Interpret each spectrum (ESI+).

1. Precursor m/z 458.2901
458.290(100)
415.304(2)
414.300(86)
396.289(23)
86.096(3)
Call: Ion formula probably C27H40NO5+. Estimated probability 0.53. Retention 2.9 min.
Peak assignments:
- 396.289 C26H38NO2+ (loss of CH2O3)
- 414.300 C26H40NO3+ (loss of CO2)
- 458.290 precursor

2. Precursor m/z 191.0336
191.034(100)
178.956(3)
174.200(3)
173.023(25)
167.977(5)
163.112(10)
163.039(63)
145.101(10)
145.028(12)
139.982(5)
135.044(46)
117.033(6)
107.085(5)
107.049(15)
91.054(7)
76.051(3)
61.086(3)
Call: Composition C10H7O4+; not identified further. Estimated probability 1.00. Retention 3.3 min.
Peak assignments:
- 91.054 C7H7+ (loss of C3O4)
- 107.049 C7H7O+ (loss of C3O3)
- 117.033 C8H5O+ (loss of C2H2O3)
- 135.044 C8H7O2+ (loss of C2O2)
- 145.028 C9H5O2+ (loss of CH2O2)
- 163.039 C9H7O3+ (loss of CO)
- 191.034 precursor

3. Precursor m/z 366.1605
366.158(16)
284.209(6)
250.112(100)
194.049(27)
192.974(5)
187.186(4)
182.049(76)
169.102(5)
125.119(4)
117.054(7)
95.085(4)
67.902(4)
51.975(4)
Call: Likely formula C16H23N5O3S ([M+H]+, ion C16H24N5O3S+). Likely class: Purine nucleosides. Estimated probability 0.93. Retention 4.5 min.
Chance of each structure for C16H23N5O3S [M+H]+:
- 19% CSc1nc(NCC=C(C)C)c2ncn(C3CC(O)C(CO)O3)c2n1 (in silico)
- 81% not listed
Peak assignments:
- 95.085 C7H11+
- 117.054 C5H9O3+
- 169.102 C13H13+ (loss of C3H11N5O3S)
- 182.049 C6H8N5S+ (loss of C10H16O3)
- 194.049 C7H8N5S+ (loss of C9H16O3)
- 250.112 C11H16N5S+ (loss of C5H8O3)
- 366.158 precursor

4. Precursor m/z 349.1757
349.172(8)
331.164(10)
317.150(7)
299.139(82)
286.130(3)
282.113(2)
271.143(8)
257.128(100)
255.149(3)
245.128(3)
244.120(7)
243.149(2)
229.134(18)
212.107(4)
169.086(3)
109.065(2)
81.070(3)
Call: Likely formula C18H24N2O5 ([M+H]+, ion C18H25N2O5+). Estimated probability 0.85. Retention 3.8 min.
Peak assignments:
- 229.134 C14H17N2O+ (loss of C4H8O4)
- 257.128 C15H17N2O2+ (loss of C3H8O3)
- 271.143 C16H19N2O2+ (loss of C2H6O3)
- 299.139 C17H19N2O3+ (loss of CH6O2)
- 317.150 C17H21N2O4+ (loss of CH4O)
- 349.172 precursor

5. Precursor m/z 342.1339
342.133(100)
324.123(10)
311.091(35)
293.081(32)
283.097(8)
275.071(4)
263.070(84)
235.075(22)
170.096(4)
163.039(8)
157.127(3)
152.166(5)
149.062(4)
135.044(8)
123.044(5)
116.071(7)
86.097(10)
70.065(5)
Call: Likely formula C19H19NO5 ([M+H]+, ion C19H20NO5+). Estimated probability 0.91. Retention 2.7 min.
Peak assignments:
- 70.065 C4H8N+
- 86.097 C5H12N+
- 116.071 C5H10NO2+
- 123.044 C7H7O2+
- 135.044 C8H7O2+
- 163.039 C9H7O3+ (loss of C10H13NO2)
- 170.096 C12H12N+ (loss of C7H8O5)
- 235.075 C16H11O2+ (loss of C3H9NO3)
- 263.070 C17H11O3+ (loss of C2H9NO2)
- 275.071 C18H11O3+ (loss of CH9NO2)
- 283.097 C17H15O4+ (loss of C2H5NO)
- 293.081 C18H13O4+ (loss of CH7NO)
- 311.091 C18H15O5+ (loss of CH5N)
- 324.123 C19H18NO4+ (loss of H2O)
- 342.133 precursor

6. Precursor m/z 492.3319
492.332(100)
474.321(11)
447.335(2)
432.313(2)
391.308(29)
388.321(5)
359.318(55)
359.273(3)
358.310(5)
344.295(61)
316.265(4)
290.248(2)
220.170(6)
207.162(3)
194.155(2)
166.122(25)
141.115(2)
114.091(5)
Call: Ion formula probably C28H46NO6+. Estimated probability 0.76. Retention 3.2 min.
Peak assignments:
- 114.091 C6H12NO+
- 166.122 C10H16NO+
- 220.170 C14H22NO+
- 344.295 C23H38NO+ (loss of C5H8O5)
- 358.310 C24H40NO+ (loss of C4H6O5)
- 359.273 C27H35+ (loss of CH11NO6)
- 359.318 C24H41NO+•
- 388.321 C25H42NO2+ (loss of C3H4O4)
- 391.308 C24H41NO3+•
- 474.321 C28H44NO5+ (loss of H2O)
- 492.332 precursor

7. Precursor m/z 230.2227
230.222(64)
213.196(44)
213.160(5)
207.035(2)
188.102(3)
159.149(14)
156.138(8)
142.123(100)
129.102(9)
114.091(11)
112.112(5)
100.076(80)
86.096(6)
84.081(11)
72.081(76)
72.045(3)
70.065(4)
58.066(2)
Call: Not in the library, but it fragments like a known compound (CCCC(=O)NCCCCNCCCN) offset by +14.0157 = +CH2. Likely C12H27N3O, observed as [M+H]+. Reads as one more CH2 (methylated form or homolog). The formula is firmer than the structure. Retention 0.4 min.
Peak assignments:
- 58.066 C3H8N+ (loss of C9H20N2O)
- 70.065 C4H8N+ (loss of C8H20N2O)
- 72.081 C4H10N+ (loss of C8H18N2O)
- 84.081 C5H10N+ (loss of C7H18N2O)
- 86.096 C5H12N+ (loss of C7H16N2O)
- 100.076 C5H10NO+ (loss of C7H18N2)
- 112.112 C7H14N+ (loss of C5H14N2O)
- 114.091 C6H12NO+ (loss of C6H16N2)
- 142.123 C8H16NO+ (loss of C4H12N2)
- 156.138 C9H18NO+ (loss of C3H10N2)
- 159.149 C8H19N2O+ (loss of C4H9N)
- 213.196 C12H25N2O+ (loss of NH3)
- 230.222 precursor

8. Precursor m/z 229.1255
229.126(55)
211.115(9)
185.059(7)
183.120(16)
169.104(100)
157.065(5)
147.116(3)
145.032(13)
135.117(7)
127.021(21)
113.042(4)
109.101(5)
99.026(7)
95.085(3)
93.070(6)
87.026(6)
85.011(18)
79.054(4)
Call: Composition C12H21O2S+; not identified further. Estimated probability 1.00. Retention 4.5 min.
Peak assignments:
- 85.011 C4H5S+ (loss of C8H16O2)
- 87.026 C4H7S+ (loss of C8H14O2)
- 93.070 C7H9+ (loss of C5H12O2S)
- 99.026 C5H7S+ (loss of C7H14O2)
- 109.101 C8H13+ (loss of C4H8O2S)
- 113.042 C6H9S+ (loss of C6H12O2)
- 127.021 C6H7OS+ (loss of C6H14O)
- 145.032 C6H9O2S+ (loss of C6H12)
- 169.104 C10H17S+ (loss of C2H4O2)
- 183.120 C11H19S+ (loss of CH2O2)
- 211.115 C12H19OS+ (loss of H2O)
- 229.126 precursor

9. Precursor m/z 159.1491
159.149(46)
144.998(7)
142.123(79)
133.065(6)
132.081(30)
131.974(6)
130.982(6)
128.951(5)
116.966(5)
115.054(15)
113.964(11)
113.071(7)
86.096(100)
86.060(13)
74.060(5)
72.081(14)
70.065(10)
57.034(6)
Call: Composition C8H19N2O+; not identified further. May be an in-source fragment. Estimated probability 1.00. Retention 0.4 min.
Peak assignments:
- 57.034 C3H5O+ (loss of C5H14N2)
- 70.065 C4H8N+ (loss of C4H11NO)
- 72.081 C4H10N+ (loss of C4H9NO)
- 74.060 C3H8NO+ (loss of C5H11N)
- 86.060 C4H8NO+ (loss of C4H11N)
- 86.096 C5H12N+ (loss of C3H7NO)
- 142.123 C8H16NO+ (loss of NH3)
- 159.149 precursor

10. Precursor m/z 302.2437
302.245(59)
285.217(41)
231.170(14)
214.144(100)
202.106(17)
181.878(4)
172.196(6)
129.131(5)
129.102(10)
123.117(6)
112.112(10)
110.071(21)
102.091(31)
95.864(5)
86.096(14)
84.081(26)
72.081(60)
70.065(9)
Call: Likely formula C15H31N3O3 ([M+H]+, ion C15H32N3O3+). Estimated probability 0.94. Retention 0.5 min.
Chance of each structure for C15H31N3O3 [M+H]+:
- 17% NCCCCNCCCNC(=O)CCCCCCC(=O)O (in silico)
- 3% NCCCNCCCCNC(=O)CCCCCCC(=O)O (in silico)
- 80% not listed
Peak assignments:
- 70.065 C4H8N+
- 72.081 C4H10N+
- 84.081 C5H10N+
- 86.096 C5H12N+
- 102.091 C5H12NO+
- 110.071 C5H8N3+ (loss of C10H24O3)
- 112.112 C7H14N+ (loss of C8H18N2O3)
- 123.117 C9H15+ (loss of C6H17N3O3)
- 129.102 C6H13N2O+ (loss of C9H19NO2)
- 214.144 C11H20NO3+ (loss of C4H12N2)
- 231.170 C11H23N2O3+ (loss of C4H9N)
- 285.217 C15H29N2O3+ (loss of NH3)
- 302.245 precursor

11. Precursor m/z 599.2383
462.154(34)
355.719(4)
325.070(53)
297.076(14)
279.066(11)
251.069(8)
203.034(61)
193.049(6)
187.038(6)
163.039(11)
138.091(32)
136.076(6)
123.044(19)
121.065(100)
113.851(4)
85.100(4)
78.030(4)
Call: Likely formula C34H34N2O8 ([M+H]+, ion C34H35N2O8+). Estimated probability 0.98. Retention 4.1 min.
Chance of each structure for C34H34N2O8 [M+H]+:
- 16% O=C(NCCc1ccc(O)cc1)C(=Cc1ccc(O)c(O)c1)C(Cc1ccc(O)c(O)c1)C(=O)NCCc1ccc(O)cc1 (in silico)
- 4% O=C(NCCc1ccc(O)cc1)C1Cc2cc(O)c(O)cc2C(c2ccc(O)c(O)c2)C1C(=O)NCCc1ccc(O)cc1 (in silico)
- 80% not listed
Peak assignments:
- 121.065 C8H9O+
- 123.044 C7H7O2+
- 136.076 C8H10NO+
- 138.091 C8H12NO+
- 163.039 C9H7O3+
- 187.038 C11H7O3+
- 193.049 C10H9O4+
- 203.034 C11H7O4+
- 279.066 C17H11O4+
- 297.076 C17H13O5+
- 325.070 C18H13O6+
- 462.154 C26H24NO7+ (loss of C8H11NO)

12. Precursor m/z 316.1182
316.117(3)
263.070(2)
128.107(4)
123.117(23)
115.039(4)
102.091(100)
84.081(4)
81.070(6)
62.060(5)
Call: Ion formula probably C17H18NO5+. Another ion of the same compound would help confirm this. Estimated probability 0.72. Retention 2.1 min.
Peak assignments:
- 62.060 C2H8NO+
- 81.070 C6H9+
- 102.091 C5H12NO+
- 316.117 precursor

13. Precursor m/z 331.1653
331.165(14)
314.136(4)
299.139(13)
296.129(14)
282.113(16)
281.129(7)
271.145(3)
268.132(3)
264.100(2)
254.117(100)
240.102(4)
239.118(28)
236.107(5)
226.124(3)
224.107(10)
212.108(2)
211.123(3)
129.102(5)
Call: Likely formula C18H22N2O4 ([M+H]+, ion C18H23N2O4+). Estimated probability 0.80. Retention 2.4 min.
Peak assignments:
- 129.102 C6H13N2O+
- 224.107 C15H14NO+ (loss of C3H9NO3)
- 236.107 C16H14NO+ (loss of C2H9NO3)
- 239.118 C15H15N2O+ (loss of C3H8O3)
- 254.117 C16H16NO2+ (loss of C2H7NO2)
- 281.129 C17H17N2O2+ (loss of CH6O2)
- 282.113 C17H16NO3+ (loss of CH7NO)
- 296.129 C18H18NO3+ (loss of H2O + NH3)
- 299.139 C17H19N2O3+ (loss of CH4O)
- 331.165 precursor

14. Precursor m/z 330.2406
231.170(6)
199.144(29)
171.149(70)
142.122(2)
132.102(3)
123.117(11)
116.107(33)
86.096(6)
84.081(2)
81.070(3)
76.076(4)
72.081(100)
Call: Composition C19H33NNaO2+; not identified further. Another ion of the same compound would help confirm this. Estimated probability 0.96. Retention 2.6 min.
Peak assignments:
- 72.081 C4H10N+
- 86.096 C5H12N+
- 116.107 C6H14NO+
- 123.117 C9H15+

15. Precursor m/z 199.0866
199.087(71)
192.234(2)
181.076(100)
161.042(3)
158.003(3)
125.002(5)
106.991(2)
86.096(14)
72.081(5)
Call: Likely formula C12H10N2O ([M+H]+, ion C12H11N2O+). Estimated probability 0.97. Retention 2.4 min.
Chance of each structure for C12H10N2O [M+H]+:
- 7% OCc1nccc2c1[nH]c1ccccc12
- 5% 9H-pyrido[3,4-b]indol-3-ylmethanol, OCc1cc2c(cn1)[nH]c1ccccc12
- 3% 4-Nitrosodiphenylamine, O=Nc1ccc(Nc2ccccc2)cc1
- 85% not listed
Peak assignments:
- 181.076 C12H9N2+ (loss of H2O)
- 199.087 precursor

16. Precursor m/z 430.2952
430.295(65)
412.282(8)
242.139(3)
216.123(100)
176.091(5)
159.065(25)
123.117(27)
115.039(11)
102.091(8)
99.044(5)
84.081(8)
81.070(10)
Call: Ion formula probably C26H40NO4+. Estimated probability 0.67. Retention 3.1 min.
Peak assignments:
- 81.070 C6H9+
- 84.081 C5H10N+
- 99.044 C5H7O2+
- 102.091 C5H12NO+
- 115.039 C5H7O3+
- 123.117 C9H15+
- 159.065 C7H11O4+
- 176.091 C7H14NO4+
- 216.123 C10H18NO4+
- 430.295 precursor

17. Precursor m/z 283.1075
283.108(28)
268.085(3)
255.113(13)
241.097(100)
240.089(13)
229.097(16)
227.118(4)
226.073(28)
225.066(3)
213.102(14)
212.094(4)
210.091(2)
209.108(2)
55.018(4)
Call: Ion formula probably C16H15N2O3+. Another ion of the same compound would help confirm this. Estimated probability 0.66. Retention 3.6 min.
Peak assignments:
- 55.018 C3H3O+
- 213.102 C13H13N2O+ (loss of C3H2O2)
- 226.073 C13H10N2O2+•
- 227.118 C14H15N2O+ (loss of C2O2)
- 229.097 C13H13N2O2+ (loss of C3H2O)
- 240.089 C14H12N2O2+•
- 241.097 C14H13N2O2+ (loss of C2H2O)
- 255.113 C15H15N2O2+ (loss of CO)
- 283.108 precursor

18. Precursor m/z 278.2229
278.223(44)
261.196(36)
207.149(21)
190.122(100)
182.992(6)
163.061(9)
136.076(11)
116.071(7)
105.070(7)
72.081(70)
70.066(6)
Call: Likely formula C16H27N3O ([M+H]+, ion C16H28N3O+). Estimated probability 0.94. Retention 0.6 min.
Chance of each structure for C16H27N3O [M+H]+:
- 14% NCCCCNCCCNC(=O)CCc1ccccc1 (in silico)
- 5% CCc1ccc(C(=O)NCCCNCCCCN)cc1 (in silico)
- 3% NCCCNCCCCNC(=O)CCc1ccccc1 (in silico)
- 78% not listed
Peak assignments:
- 70.066 C4H8N+
- 72.081 C4H10N+
- 105.070 C8H9+ (loss of C8H19N3O)
- 136.076 C8H10NO+ (loss of C8H18N2)
- 190.122 C12H16NO+ (loss of C4H12N2)
- 207.149 C12H19N2O+ (loss of C4H9N)
- 261.196 C16H25N2O+ (loss of NH3)
- 278.223 precursor

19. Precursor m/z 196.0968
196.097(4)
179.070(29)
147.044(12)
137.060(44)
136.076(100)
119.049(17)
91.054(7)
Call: C10H13NO3, seen as [M+H]+. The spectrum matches Tyrosine methyl ester, COC(=O)C(N)Cc1ccc(O)cc1 (MSI level 2). Class: Organic acids and derivatives / Carboxylic acids and derivatives. Retention 0.6 min.
Peak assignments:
- 91.054 C7H7+ benzyl/tropylium
- 119.049 C8H7O+ (loss of C2H7NO2)
- 136.076 C8H10NO+ tyrosine immonium
- 137.060 C8H9O2+ (loss of C2H5NO)
- 147.044 C9H7O2+ (loss of CH7NO)
- 179.070 C10H11O3+ (loss of NH3)
- 196.097 precursor

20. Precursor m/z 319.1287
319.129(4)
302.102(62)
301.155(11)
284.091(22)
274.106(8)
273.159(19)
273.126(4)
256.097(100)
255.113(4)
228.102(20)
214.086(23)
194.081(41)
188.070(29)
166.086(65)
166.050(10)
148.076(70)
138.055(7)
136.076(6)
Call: Ion formula probably C16H19N2O5+. Estimated probability 0.59. Retention 3.5 min.
Peak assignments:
- 136.076 C8H10NO+ (loss of C8H9NO4)
- 138.055 C7H8NO2+ (loss of C9H11NO3)
- 148.076 C9H10NO+ (loss of C7H9NO4)
- 166.050 C8H8NO3+ (loss of C8H11NO2)
- 166.086 C9H12NO2+ (loss of C7H7NO3)
- 188.070 C11H10NO2+ (loss of C5H9NO3)
- 194.081 C10H12NO3+ (loss of C6H7NO2)
- 214.086 C13H12NO2+ (loss of C3H7NO3)
- 228.102 C14H14NO2+ (loss of C2H5NO3)
- 256.097 C15H14NO3+ (loss of CH5NO2)
- 284.091 C16H14NO4+ (loss of H2O + NH3)
- 302.102 C16H16NO5+ (loss of NH3)
- 319.129 precursor

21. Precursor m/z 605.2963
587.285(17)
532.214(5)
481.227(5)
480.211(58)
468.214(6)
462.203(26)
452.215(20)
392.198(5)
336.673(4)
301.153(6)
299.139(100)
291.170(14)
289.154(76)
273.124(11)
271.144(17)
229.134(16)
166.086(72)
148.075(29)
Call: Likely formula C33H40N4O7 ([M+H]+, ion C33H41N4O7+). Likely class: Tetrapyrroles and derivatives. Estimated probability 0.97. Retention 4.4 min.
Peak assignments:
- 148.075 C9H10NO+
- 166.086 C9H12NO2+
- 229.134 C14H17N2O+
- 271.144 C16H19N2O2+
- 273.124 C15H17N2O3+
- 289.154 C16H21N2O3+
- 291.170 C16H23N2O3+
- 299.139 C17H19N2O3+
- 462.203 C26H28N3O5+ (loss of C7H13NO2)
- 587.285 C33H39N4O6+ (loss of H2O)

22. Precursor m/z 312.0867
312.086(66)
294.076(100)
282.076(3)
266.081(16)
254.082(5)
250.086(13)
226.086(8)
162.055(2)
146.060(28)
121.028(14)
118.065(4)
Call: Composition C17H14NO5+; not identified further. Estimated probability 0.99. Retention 2.4 min.
Peak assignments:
- 121.028 C7H5O2+ (loss of C10H9NO3)
- 146.060 C9H8NO+ (loss of C8H6O4)
- 226.086 C14H12NO2+ (loss of C3H2O3)
- 250.086 C16H12NO2+ (loss of CH2O3)
- 254.082 C15H12NO3+ (loss of C2H2O2)
- 266.081 C16H12NO3+ (loss of CH2O2)
- 294.076 C17H12NO4+ (loss of H2O)
- 312.086 precursor

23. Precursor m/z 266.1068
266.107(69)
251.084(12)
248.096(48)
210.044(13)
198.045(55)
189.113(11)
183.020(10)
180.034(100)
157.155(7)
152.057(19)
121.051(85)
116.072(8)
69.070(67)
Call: Likely formula C11H15N5OS ([M+H]+, ion C11H16N5OS+). Likely class: Imidazopyrimidines. Estimated probability 0.94. Retention 3.4 min.
Chance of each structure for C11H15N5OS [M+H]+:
- 21% CC(C)=CCNc1nc(S(C)=O)nc2nc[nH]c12 (in silico)
- 79% not listed
Peak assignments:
- 69.070 C5H9+ (loss of C6H7N5OS)
- 121.051 C5H5N4+ (loss of C6H11NOS)
- 152.057 C5H6N5O+ (loss of C6H10S)
- 180.034 C6H6N5S+ (loss of C5H10O)
- 189.113 C10H13N4+ (loss of CH3NOS)
- 198.045 C6H8N5OS+ (loss of C5H8)
- 210.044 C7H8N5OS+ (loss of C4H8)
- 248.096 C11H14N5S+ (loss of H2O)
- 251.084 C10H13N5OS+•
- 266.107 precursor

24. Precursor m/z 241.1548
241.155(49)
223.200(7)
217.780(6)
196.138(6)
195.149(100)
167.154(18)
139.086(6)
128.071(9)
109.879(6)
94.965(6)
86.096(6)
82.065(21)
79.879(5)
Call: Likely formula C12H20N2O3 ([M+H]+, ion C12H21N2O3+). Likely class: Carboxylic acids and derivatives. Estimated probability 0.93. Retention 2.3 min.
Chance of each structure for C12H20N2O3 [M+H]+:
- 13% CCC(C)C(NC(=O)C1=NCCCC1)C(=O)O (in silico)
- 5% CC(C)CC(NC(=O)C1=NCCCC1)C(=O)O (in silico)
- 3% CCC(C)C(NC(=O)C(C)=C1CNC1)C(=O)O
- 79% not listed
Peak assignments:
- 82.065 C5H8N+ (loss of C7H13NO3)
- 86.096 C5H12N+ (loss of C7H9NO3)
- 128.071 C6H10NO2+ (loss of C6H11NO)
- 139.086 C7H11N2O+ (loss of C5H10O2)
- 167.154 C10H19N2+ (loss of C2H2O3)
- 195.149 C11H19N2O+ (loss of CH2O2)
- 241.155 precursor

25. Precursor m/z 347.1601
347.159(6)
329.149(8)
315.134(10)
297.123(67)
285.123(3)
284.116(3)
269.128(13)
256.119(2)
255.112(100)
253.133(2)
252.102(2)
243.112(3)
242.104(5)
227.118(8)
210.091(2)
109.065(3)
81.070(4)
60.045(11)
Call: Likely formula C18H22N2O5 ([M+H]+, ion C18H23N2O5+). Estimated probability 0.81. Retention 3.8 min.
Peak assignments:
- 60.045 C2H6NO+
- 227.118 C14H15N2O+ (loss of C4H8O4)
- 255.112 C15H15N2O2+ (loss of C3H8O3)
- 269.128 C16H17N2O2+ (loss of C2H6O3)
- 297.123 C17H17N2O3+ (loss of CH6O2)
- 315.134 C17H19N2O4+ (loss of CH4O)
- 329.149 C18H21N2O4+ (loss of H2O)
- 347.159 precursor

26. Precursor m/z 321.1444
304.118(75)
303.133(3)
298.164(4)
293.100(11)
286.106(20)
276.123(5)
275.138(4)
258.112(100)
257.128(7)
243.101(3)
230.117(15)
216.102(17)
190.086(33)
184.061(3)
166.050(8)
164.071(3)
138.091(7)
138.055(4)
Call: Composition C16H21N2O5+; not identified further. Estimated probability 1.00. Retention 3.6 min.
Peak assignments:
- 138.091 C8H12NO+ (loss of C8H9NO4)
- 166.050 C8H8NO3+ (loss of C8H13NO2)
- 190.086 C11H12NO2+ (loss of C5H9NO3)
- 216.102 C13H14NO2+ (loss of C3H7NO3)
- 230.117 C14H16NO2+ (loss of C2H5NO3)
- 257.128 C15H17N2O2+ (loss of CH2O2 + H2O)
- 258.112 C15H16NO3+ (loss of CH5NO2)
- 276.123 C15H18NO4+ (loss of CH3NO)
- 286.106 C16H16NO4+ (loss of H2O + NH3)
- 304.118 C16H18NO5+ (loss of NH3)

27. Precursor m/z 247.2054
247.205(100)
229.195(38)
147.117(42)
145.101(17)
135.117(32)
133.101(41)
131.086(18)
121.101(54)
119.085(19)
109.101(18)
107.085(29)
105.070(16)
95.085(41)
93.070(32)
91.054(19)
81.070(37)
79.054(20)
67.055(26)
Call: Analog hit: FA 18:4 | [M+H]+ | delta -30.0106 | -CH2O. Formula C17H26O, [M+H]+. The formula is firmer than the structure. Retention 4.1 min.
Peak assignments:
- 67.055 C5H7+ (loss of C12H20O)
- 79.054 C6H7+ (loss of C11H20O)
- 81.070 C6H9+ (loss of C11H18O)
- 91.054 C7H7+ (loss of C10H20O)
- 93.070 C7H9+ (loss of C10H18O)
- 95.085 C7H11+ (loss of C10H16O)
- 105.070 C8H9+ (loss of C9H18O)
- 107.085 C8H11+ (loss of C9H16O)
- 109.101 C8H13+ (loss of C9H14O)
- 119.085 C9H11+ (loss of C8H16O)
- 131.086 C10H11+ (loss of C7H16O)
- 133.101 C10H13+ (loss of C7H14O)
- 145.101 C11H13+ (loss of C6H14O)
- 147.117 C11H15+ (loss of C6H12O)
- 229.195 C17H25+ (loss of H2O)
- 247.205 precursor

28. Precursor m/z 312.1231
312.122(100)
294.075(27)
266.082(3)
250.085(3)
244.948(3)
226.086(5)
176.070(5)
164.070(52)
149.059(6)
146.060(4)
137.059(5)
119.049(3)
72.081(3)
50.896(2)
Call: Likely formula C18H17NO4 ([M+H]+, ion C18H18NO4+). Likely class: Protoberberine alkaloids and derivatives. Estimated probability 0.93. Retention 2.5 min.
Chance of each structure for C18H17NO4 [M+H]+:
- 13% Oc1cc2c(cc1O)C1Cc3ccc4c(c3CN1CC2)OCO4 (in silico)
- 6% Oc1cc2c(cc1O)C1Cc3cc4c(cc3CN1CC2)OCO4 (in silico)
- 81% not listed
Peak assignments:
- 72.081 C4H10N+
- 119.049 C8H7O+ (loss of C10H11NO3)
- 137.059 C8H9O2+ (loss of C10H9NO2)
- 146.060 C9H8NO+ (loss of C9H10O3)
- 149.059 C9H9O2+ (loss of C9H9NO2)
- 164.070 C9H10NO2+ (loss of C9H8O2)
- 176.070 C10H10NO2+ (loss of C8H8O2)
- 226.086 C14H12NO2+ (loss of C4H6O2)
- 266.082 C16H12NO3+ (loss of C2H6O)
- 312.122 precursor

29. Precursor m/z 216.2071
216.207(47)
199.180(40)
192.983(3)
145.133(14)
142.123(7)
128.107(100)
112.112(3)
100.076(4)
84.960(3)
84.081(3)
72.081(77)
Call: Likely formula C11H25N3O ([M+H]+, ion C11H26N3O+). Likely class: Carboximidic acids and derivatives. Estimated probability 1.00. Retention 0.3 min.
Chance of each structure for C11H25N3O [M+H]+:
- 11% CCCC(=O)NCCCNCCCCN (in silico)
- 4% N-[3-(4-aminobutylamino)propyl]-2-methylpropanamide, CC(C)C(=O)NCCCNCCCCN (in silico)
- 85% not listed
Peak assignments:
- 72.081 C4H10N+ (loss of C7H16N2O)
- 128.107 C7H14NO+ (loss of C4H12N2)
- 142.123 C8H16NO+ (loss of C3H10N2)
- 145.133 C7H17N2O+ (loss of C4H9N)
- 199.180 C11H23N2O+ (loss of NH3)
- 216.207 precursor

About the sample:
Source given for the study: environmental samples
MS platform: Q Exactive
Study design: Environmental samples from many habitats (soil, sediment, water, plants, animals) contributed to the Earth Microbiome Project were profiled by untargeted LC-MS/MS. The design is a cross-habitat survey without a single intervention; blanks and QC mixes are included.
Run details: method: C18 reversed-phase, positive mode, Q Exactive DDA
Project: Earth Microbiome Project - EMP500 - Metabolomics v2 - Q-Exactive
